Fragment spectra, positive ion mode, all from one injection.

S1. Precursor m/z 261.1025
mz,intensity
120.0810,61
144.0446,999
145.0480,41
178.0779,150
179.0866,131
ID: C17H13N2O+; most likely C17H12N2O as [M+H]+. No structure assigned. Retention time: 7.4 min. Energy setting: 55.
Annotated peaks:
  179.0866: C14H11+ loss of C3H2N2O
  178.0779: C14H10+•
  144.0446: C9H6NO+

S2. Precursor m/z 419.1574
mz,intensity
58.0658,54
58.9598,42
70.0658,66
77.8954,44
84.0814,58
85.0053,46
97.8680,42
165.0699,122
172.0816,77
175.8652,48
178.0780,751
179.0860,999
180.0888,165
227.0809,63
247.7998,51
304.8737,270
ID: C22H24N2NaO5+; most likely C22H24N2O5 as [M+Na]+. No structure assigned. Likely class: Fluorenes. Another ion of the same compound would help confirm this. Retention time: 7.5 min. Energy setting: 55.
Annotated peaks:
  227.0809: C11H12N2NaO2+
  179.0860: C14H11+
  178.0780: C14H10+•
  165.0699: C13H9+
  84.0814: C5H10N+
  70.0658: C4H8N+
  58.0658: C3H8N+

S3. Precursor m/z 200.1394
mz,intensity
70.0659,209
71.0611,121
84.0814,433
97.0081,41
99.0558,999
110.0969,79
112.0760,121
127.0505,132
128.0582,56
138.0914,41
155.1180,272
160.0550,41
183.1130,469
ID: Composition C9H18N3O2+; not identified further. Likely class: Carboxylic acids and derivatives. Retention time: 7.4 min. Energy setting: 55.
Ranked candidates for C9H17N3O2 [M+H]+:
  3-(4-aminobutyl)-6-methylpiperazine-2,5-dione, CC1NC(=O)C(CCCCN)NC1=O: 0.27
  none of these: 0.73
Annotated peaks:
  183.1130: C9H15N2O2+ loss of NH3
  155.1180: C8H15N2O+ loss of CH3NO
  138.0914: C8H12NO+ loss of CH6N2O
  127.0505: C5H7N2O2+ loss of C4H11N
  112.0760: C6H10NO+ loss of C3H8N2O
  110.0969: C7H12N+ loss of C2H6N2O2
  99.0558: C4H7N2O+
  84.0814: C5H10N+
  71.0611: C3H7N2+
  70.0659: C4H8N+

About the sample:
Sample origin: Bacteroides thetaiotaomicron
Acquired on: Thermo Q-Exactive HF
This injection: strain: ATCC 29148; material: microbial cells; time: 24 h; treatment: 13C-labelled inulin tracer; method: Fmoc-derivatization-LC-HRMS; sample source: Bacteroides thetaiotaomicron cells
Study: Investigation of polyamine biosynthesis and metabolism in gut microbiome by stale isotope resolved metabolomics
